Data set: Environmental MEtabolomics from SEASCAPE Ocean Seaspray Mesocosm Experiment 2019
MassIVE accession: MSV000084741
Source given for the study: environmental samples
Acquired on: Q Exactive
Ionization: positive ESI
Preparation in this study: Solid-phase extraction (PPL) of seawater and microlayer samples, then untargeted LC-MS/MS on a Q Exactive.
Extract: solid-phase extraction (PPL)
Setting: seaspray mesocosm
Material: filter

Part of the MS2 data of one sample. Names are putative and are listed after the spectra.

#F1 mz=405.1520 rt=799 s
153.052 1.3
275.088 1.6
293.138 2.1
319.078 1.8
333.131 100.0 C16H22NaO6+ (loss of C3H4O2)
334.134 14.9
405.152 36.4 precursor
#F2 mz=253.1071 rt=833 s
69.070 7.5 C5H9+ (loss of C8H8O5)
72.044 1.6
79.054 18.4 C6H7+ (loss of C7H10O5)
87.080 2.9
105.033 4.2 C7H5O+ (loss of C6H12O4)
109.101 1.6
123.044 5.6 C7H7O2+ (loss of C6H10O3)
149.023 100.0 C8H5O3+ (loss of C5H12O2)
167.034 96.3 C8H7O4+ (loss of C5H10O)
179.052 1.5
180.101 2.0
182.015 1.6
183.116 1.9
185.045 11.3 C8H9O5+ (loss of C5H8)
194.052 1.9
197.132 3.5
207.116 1.8
208.098 3.9
210.076 31.4
211.080 49.1
211.109 2.9
225.091 1.6
225.127 1.6
235.148 1.5
235.169 1.5
238.098 2.3
#F3 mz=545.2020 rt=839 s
59.049 1.1
121.028 1.2
133.028 2.9
143.049 1.2
149.023 100.0 C8H5O3+
150.027 5.2
171.044 2.6
175.039 2.5
177.055 1.7
189.055 26.9 C11H9O3+
190.058 2.0
191.071 1.0
193.050 42.5 C10H9O4+
194.053 2.8
207.065 3.8
233.081 8.7 C13H13O4+
237.074 1.1
291.124 1.9
295.118 1.3
341.066 17.1 C18H13O7+
342.069 2.2
359.076 10.1 C18H15O8+ (loss of C10H18O3)
360.079 1.1
385.092 15.1 C20H17O8+ (loss of C8H16O3)
386.095 1.8
429.118 7.1 C22H21O9+ (loss of C6H12O2)
430.123 1.1
#F4 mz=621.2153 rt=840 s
139.000 11.0 C4H4NaO4+
139.073 3.7
149.024 3.8
157.084 16.7 C6H14NaO3+
193.049 1.9
227.053 2.2
237.074 6.4 C10H14NaO5+
241.032 7.0 C8H10NaO7+
255.084 100.0 C10H16NaO6+
256.087 10.5
269.066 2.9
291.048 9.6 C12H12NaO7+
295.116 1.9
309.097 2.1
331.079 1.5
331.115 2.5
349.126 8.4 C16H22NaO7+
350.129 1.3
353.157 19.4 C16H26NaO7+
354.160 2.9
389.121 42.7 C18H22NaO8+
390.124 7.4
403.169 1.7
407.131 38.9 C18H24NaO9+
408.134 6.4
433.111 1.4
447.126 6.1 C20H24NaO10+ (loss of C8H14O4)
448.128 1.3
491.155 1.3
505.131 27.7 C22H26NaO12+ (loss of C6H12O2)
506.135 6.5
541.294 1.1
549.195 2.9
563.210 4.1
564.209 1.2
621.214 13.6 precursor
#F5 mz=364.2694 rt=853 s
57.033 94.3 C3H5O+
58.037 2.1
59.049 15.6 C3H7O+
69.070 7.7 C5H9+
75.044 7.9 C3H7O2+
79.054 1.8
81.070 15.2 C6H9+
87.043 1.6
87.080 3.4
97.064 23.5 C6H9O+
99.080 37.6 C6H11O+
100.084 1.6
101.096 3.9
115.075 100.0 C6H11O2+
116.078 4.6
117.091 2.6
149.023 5.2
157.122 57.7 C9H17O2+
158.125 2.6
175.003 1.7
177.054 1.3
193.013 7.6
193.048 1.6
207.065 4.2
217.086 2.1
261.075 1.6
#F6 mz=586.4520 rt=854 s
57.033 5.9 C3H5O+
59.049 100.0 C3H7O+
60.052 5.4
99.080 4.5 C6H11O+
115.075 6.6 C6H11O2+
117.091 54.5 C6H13O2+
118.094 5.4
131.071 13.3 C6H11O3+
149.023 16.1 C8H5O3+
175.133 6.2 C9H19O3+
189.054 4.0 C11H9O3+
193.050 10.2 C10H9O4+
207.065 3.9
255.085 2.6
#F7 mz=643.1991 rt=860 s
149.023 11.2 C8H5O3+
193.049 4.8 C10H9O4+
277.068 16.4 C12H14NaO6+
291.047 19.0 C12H12NaO7+
305.100 3.7
361.090 4.5 C18H17O8+
375.141 32.2 C18H24NaO7+
376.145 5.7
389.120 28.2 C18H22NaO8+
469.110 30.2 C22H22NaO10+ (loss of C8H14O4)
470.111 4.3
527.115 100.0 C24H24NaO12+ (loss of C6H12O2)
528.117 12.8
541.166 6.1 C26H30NaO11+ (loss of C4H6O3)
585.194 37.2 C28H34NaO12+ (loss of C2H2O2)
586.198 6.2
643.199 63.8 precursor
#F8 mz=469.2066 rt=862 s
59.049 15.6 C3H7O+
69.070 16.3 C5H9+
84.927 1.8
95.085 2.3
101.023 7.7 C4H5O3+
107.085 2.7
113.059 2.4
117.090 2.6
123.116 2.0
145.100 2.6
149.023 100.0 C8H5O3+
157.049 2.6
159.065 2.5
159.116 1.9
167.034 21.5 C8H7O4+
185.043 2.6
187.096 8.6 C9H15O4+
189.054 16.3 C11H9O3+
193.050 9.4 C10H9O4+
207.065 20.0 C11H11O4+
217.085 7.6 C13H13O3+
235.096 68.0 C13H15O4+
253.107 9.1 C13H17O5+
255.084 2.5
275.127 5.7 C16H19O4+ (loss of C7H14O6)
293.138 23.8 C16H21O5+ (loss of C7H12O5)
295.117 3.0
351.180 12.6 C19H27O6+ (loss of C4H6O4)
367.041 2.1
393.154 17.7 C20H25O8+ (loss of C3H8O2)
#F9 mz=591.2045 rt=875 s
69.070 5.6 C5H9+
139.000 4.6 C4H4NaO4+
149.023 34.1 C8H5O3+
193.049 7.7 C10H9O4+
207.064 11.2 C11H11O4+
217.086 28.8 C13H13O3+
218.089 4.2
225.073 19.5 C9H14NaO5+
241.032 23.8 C8H10NaO7+
255.084 12.5 C10H16NaO6+
257.078 5.1 C13H14NaO4+
269.066 30.0 C12H13O7+
275.129 4.8
291.047 10.9 C12H12NaO7+
323.146 12.0 C15H24NaO6+
325.128 4.7 C16H21O7+
337.128 41.4 C17H21O7+
338.132 6.6
351.180 17.0 C19H27O6+
359.111 12.2 C17H20NaO7+
363.142 7.7 C17H24NaO7+
377.121 92.9 C17H22NaO8+
378.124 16.4
389.121 38.5 C18H22NaO8+
390.124 7.0
407.131 7.6 C18H24NaO9+ (loss of C9H12O4)
417.116 19.6 C19H22NaO9+ (loss of C8H14O4)
461.142 11.6 C21H26NaO10+ (loss of C6H10O3)
475.121 100.0 C21H24NaO11+ (loss of C6H12O2)
476.125 19.0
505.131 8.8 C22H26NaO12+ (loss of C5H10O)
519.184 12.2
519.316 7.7
533.200 25.7
534.205 6.1
591.204 78.9 precursor
#F10 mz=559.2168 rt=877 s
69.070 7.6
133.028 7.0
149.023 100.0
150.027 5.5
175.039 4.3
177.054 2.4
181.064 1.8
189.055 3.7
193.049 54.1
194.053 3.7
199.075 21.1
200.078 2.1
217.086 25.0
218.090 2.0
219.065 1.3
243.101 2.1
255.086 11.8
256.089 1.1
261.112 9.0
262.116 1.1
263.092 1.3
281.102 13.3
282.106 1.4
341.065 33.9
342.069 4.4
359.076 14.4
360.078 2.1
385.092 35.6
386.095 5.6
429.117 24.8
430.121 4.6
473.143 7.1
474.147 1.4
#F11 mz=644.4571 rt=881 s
59.049 35.7 C3H7O+
77.060 4.9 C3H9O2+
117.054 100.0 C5H9O3+
149.024 10.3 C8H5O3+
193.049 7.5 C10H9O4+
#F12 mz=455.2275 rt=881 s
69.070 31.8 C5H9+
85.064 1.3
87.080 18.9 C5H11O+
95.085 1.0
99.007 39.4 C4H3O3+
99.080 1.4
105.090 1.1
107.085 1.2
111.080 1.1
117.018 34.2 C4H5O4+
121.100 1.0
149.023 1.6
167.071 2.9
185.081 100.0 C9H13O4+
225.148 1.3
253.144 2.9
271.154 14.7 C14H23O5+ (loss of C9H12O4)

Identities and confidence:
F1 (405.1520): Likely formula C19H26O8 ([M+Na]+, ion C19H26NaO8+).
F2 (253.1071): Likely formula C13H16O5 ([M+H]+, ion C13H17O5+). Class: Benzene and substituted derivatives.
Possible structures for C13H16O5 [M+H]+ (probability): 4-(5-hydroxypentoxycarbonyl)benzoic acid, O=C(O)c1ccc(C(=O)OCCCCCO)cc1: 19% | something else: 81%
F3 (545.2020): Ion formula C28H33O11+; adduct and structure open.
F4 (621.2153): Likely formula C28H38O14 ([M+Na]+, ion C28H38NaO14+). Class: Carboxylic acids and derivatives.
F5 (364.2694): Likely formula C18H34O6 ([M+NH4]+, ion C18H38NO6+).
F6 (586.4520): Likely formula C29H60O10 ([M+NH4]+, ion C29H64NO10+). Class: Organooxygen compounds.
Possible structures for C29H60O10 [M+NH4]+ (probability): CCOC(C)COC(C)COC(C)COC(C)COC(C)COC(C)COC(C)COC(C)COC(C)CO: 45% | CCOCC(C)OCC(C)OCC(C)OCC(C)OCC(C)OCC(C)OCC(C)OCC(C)OCC(C)O: 24% | something else: 31%
F7 (643.1991): Likely formula C30H36O14 ([M+Na]+, ion C30H36NaO14+).
F8 (469.2066): Likely formula C23H32O10 ([M+H]+, ion C23H33O10+).
F9 (591.2045): Likely formula C27H36O13 ([M+Na]+, ion C27H36NaO13+).
F10 (559.2168): Not annotated.
F11 (644.4571): Likely formula C31H62O12 ([M+NH4]+, ion C31H66NO12+).
F12 (455.2275): Tentative composition C23H35O9+.
